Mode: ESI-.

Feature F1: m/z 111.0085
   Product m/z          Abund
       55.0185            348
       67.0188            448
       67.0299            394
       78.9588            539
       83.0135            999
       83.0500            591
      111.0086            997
Ion C5H3O3-, likely [M-H]- of C5H4O3; structure open. Observed at 15.5 min. CE 40.
Chance of each structure for C5H4O3 [M-H]-: 0.30 3-hydroxy-2H-pyran-2-one, O=c1occcc1O; 0.11 5-hydroxyfuran-2-carbaldehyde, O=Cc1ccc(O)o1; 0.06 3-hydroxyfuran-2-carbaldehyde, O=Cc1occc1O; 0.05 5-hydroxypyran-2-one, O=c1ccc(O)co1; 0.03 5-hydroxycyclopent-3-ene-1,2-dione, O=C1C=CC(O)C1=O (in silico); 0.45 other

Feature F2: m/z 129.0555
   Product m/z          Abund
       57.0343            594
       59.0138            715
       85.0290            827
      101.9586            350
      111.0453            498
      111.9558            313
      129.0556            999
Ion formula C6H9O3-; adduct and structure open. Observed at 15.6 min. CE 40.

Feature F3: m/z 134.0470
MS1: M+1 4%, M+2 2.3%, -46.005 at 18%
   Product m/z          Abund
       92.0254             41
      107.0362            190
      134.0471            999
Ion formula C5H4N5-; adduct and structure open. Observed at 15.8 min. CE 40.

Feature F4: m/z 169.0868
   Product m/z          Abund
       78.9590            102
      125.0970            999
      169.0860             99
Ion C9H13O3-, likely [M-H]- of C9H14O3; structure open. Observed at 15.4 min. CE 40.

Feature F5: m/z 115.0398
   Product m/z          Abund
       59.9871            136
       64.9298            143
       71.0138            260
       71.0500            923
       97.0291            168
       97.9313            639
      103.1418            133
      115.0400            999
Fragment formulas: 71.0500 C4H7O-, 71.0138 C3H3O2-. Ion C5H7O3-, likely [M-H]- of C5H8O3; structure open. Observed at 15.5 min. CE 40.
Chance of each structure for C5H8O3 [M-H]-: 0.15 5-oxopentanoate, O=CCCCC(=O)O; 0.07 4-hydroxypent-2-enoic acid, CC(O)C=CC(=O)O; 0.07 3-hydroxypent-3-enoic acid, CC=C(O)CC(=O)O; 0.71 other

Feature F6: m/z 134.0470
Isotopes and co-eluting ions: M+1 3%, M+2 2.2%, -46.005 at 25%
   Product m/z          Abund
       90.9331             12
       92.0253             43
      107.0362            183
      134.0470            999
Ion formula C5H4N5-; adduct and structure open. Observed at 15.6 min. CE 40.

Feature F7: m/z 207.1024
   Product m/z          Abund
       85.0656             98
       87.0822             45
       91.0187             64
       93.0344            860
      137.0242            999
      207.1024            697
Ion C12H15O3-, likely [M-H]- of C12H16O3; structure open. Likely class: Benzene and substituted derivatives. Observed at 15.6 min. CE 40.
Chance of each structure for C12H16O3 [M-H]-: 0.32 Isoamyl salicylate, CC(C)CCOC(=O)c1ccccc1O; 0.21 Amyl salicylate, CCCCCOC(=O)c1ccccc1O; 0.04 2-methylbutyl 2-hydroxybenzoate, CCC(C)COC(=O)c1ccccc1O; 0.43 other

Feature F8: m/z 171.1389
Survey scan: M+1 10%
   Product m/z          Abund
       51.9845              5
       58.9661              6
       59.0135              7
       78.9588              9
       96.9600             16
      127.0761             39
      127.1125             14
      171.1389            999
Ion C10H19O2-, likely [M-H]- of C10H20O2; structure open. Observed at 15.4 min. CE 40.

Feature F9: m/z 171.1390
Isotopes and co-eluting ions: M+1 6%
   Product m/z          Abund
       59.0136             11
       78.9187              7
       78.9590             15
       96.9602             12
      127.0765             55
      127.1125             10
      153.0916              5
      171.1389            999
Fragments: 127.0765 C7H11O2-, 59.0136 C2H3O2-. Ion C10H19O2-, likely [M-H]- of C10H20O2; structure open. Observed at 15.8 min. CE 40.

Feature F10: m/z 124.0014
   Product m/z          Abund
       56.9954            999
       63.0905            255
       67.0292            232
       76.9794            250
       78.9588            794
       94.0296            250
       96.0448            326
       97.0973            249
No confident match or formula. Observed at 15.9 min. CE 40.

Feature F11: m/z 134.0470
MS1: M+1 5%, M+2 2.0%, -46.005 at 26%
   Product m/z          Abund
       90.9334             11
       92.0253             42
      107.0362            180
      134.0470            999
Ion formula C5H4N5-; adduct and structure open. Observed at 15.4 min. CE 40.

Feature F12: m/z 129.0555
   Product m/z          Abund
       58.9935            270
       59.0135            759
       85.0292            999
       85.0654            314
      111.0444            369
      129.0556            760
Ion formula C6H9O3-; adduct and structure open. Observed at 15.4 min. CE 40.

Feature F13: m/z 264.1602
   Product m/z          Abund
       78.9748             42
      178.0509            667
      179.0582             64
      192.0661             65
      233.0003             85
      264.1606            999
Assigned ions: 192.0661 C10H10NO3-, 178.0509 C9H8NO3-. Ion C15H22NO3-, likely [M-H]- of C15H23NO3; structure open. Observed at 15.6 min. CE 40.

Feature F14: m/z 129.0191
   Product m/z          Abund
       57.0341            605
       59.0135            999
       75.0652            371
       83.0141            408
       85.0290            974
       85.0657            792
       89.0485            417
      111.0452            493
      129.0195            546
Peaks explained: 85.0290 C4H5O2-, 59.0135 C2H3O2-, 57.0341 C3H5O-. Ion formula C5H5O4-; adduct and structure open. Observed at 15.7 min. CE 40.

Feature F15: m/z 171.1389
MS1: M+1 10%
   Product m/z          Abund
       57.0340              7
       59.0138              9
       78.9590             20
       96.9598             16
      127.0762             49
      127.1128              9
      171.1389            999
Ion C10H19O2-, likely [M-H]- of C10H20O2; structure open. Observed at 15.6 min. CE 40.

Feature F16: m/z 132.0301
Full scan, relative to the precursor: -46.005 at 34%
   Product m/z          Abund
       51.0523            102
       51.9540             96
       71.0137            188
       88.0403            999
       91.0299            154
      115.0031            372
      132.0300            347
Main product ions: 115.0031 C4H3O4-, 88.0403 C3H6NO2-. Ion formula C4H6NO4-; adduct and structure open. Likely class: Carboxylic acids and derivatives. Observed at 15.7 min. CE 40.

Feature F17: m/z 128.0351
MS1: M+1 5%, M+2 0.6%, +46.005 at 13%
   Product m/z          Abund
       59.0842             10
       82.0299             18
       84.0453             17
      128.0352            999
Ion formula C5H6NO3-; adduct and structure open. Observed at 15.6 min. CE 40.

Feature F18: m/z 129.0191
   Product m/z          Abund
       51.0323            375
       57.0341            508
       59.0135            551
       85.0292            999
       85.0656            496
Peaks explained: 85.0292 C4H5O2-, 59.0135 C2H3O2-, 57.0341 C3H5O-. Ion formula C5H5O4-; adduct and structure open. Observed at 15.5 min. CE 40.

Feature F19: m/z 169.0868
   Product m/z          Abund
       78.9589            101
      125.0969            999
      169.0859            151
Ion formula C9H13O3-; adduct and structure open. Observed at 15.6 min. CE 40.

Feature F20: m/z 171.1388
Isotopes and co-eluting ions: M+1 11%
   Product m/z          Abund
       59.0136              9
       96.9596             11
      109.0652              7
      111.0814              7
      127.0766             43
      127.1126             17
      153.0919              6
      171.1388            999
Peaks explained: 127.1126 C8H15O-, 127.0766 C7H11O2-. Ion C10H19O2-, likely [M-H]- of C10H20O2; structure open. Observed at 16.0 min. CE 40.

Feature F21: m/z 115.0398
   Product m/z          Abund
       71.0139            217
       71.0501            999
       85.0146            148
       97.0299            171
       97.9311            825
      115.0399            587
Ion C5H7O3-, likely [M-H]- of C5H8O3; structure open. Observed at 15.7 min. CE 40.
Chance of each structure for C5H8O3 [M-H]-: 0.30 5-oxopentanoate, O=CCCCC(=O)O; 0.08 2-Oxopentanoic acid, CCCC(=O)C(=O)O; 0.07 Levulinic acid, CC(=O)CCC(=O)O; 0.55 other

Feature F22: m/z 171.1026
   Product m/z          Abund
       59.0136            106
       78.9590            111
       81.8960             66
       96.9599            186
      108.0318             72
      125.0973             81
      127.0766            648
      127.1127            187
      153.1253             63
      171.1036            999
Ion formula C9H15O3-; adduct and structure open. Observed at 15.5 min. CE 40.

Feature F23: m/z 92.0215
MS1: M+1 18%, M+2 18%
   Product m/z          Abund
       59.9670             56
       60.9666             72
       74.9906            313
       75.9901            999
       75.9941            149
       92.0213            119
No annotation. Observed at 15.7 min. CE 40.

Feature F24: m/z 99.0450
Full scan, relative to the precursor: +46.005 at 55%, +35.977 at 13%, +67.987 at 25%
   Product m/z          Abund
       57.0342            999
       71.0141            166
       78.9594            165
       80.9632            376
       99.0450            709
Assigned ions: 71.0141 C3H3O2-, 57.0342 C3H5O-. Ion C5H7O2-, likely [M-H]- of C5H8O2; structure open. Likely class: Organooxygen compounds. Observed at 15.6 min. CE 40.
Chance of each structure for C5H8O2 [M-H]-: 0.30 penta-1,4-diene-2,4-diol, C=C(O)CC(=C)O; 0.70 other

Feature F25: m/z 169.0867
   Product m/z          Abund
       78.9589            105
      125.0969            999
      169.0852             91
Ion C9H13O3-, likely [M-H]- of C9H14O3; structure open. Observed at 15.8 min. CE 40.

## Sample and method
MS platform: Thermo Q Exactive HF-X Orbitrap
Method: data-dependent MS/MS, negative mode
Run type: pooled QC
Sample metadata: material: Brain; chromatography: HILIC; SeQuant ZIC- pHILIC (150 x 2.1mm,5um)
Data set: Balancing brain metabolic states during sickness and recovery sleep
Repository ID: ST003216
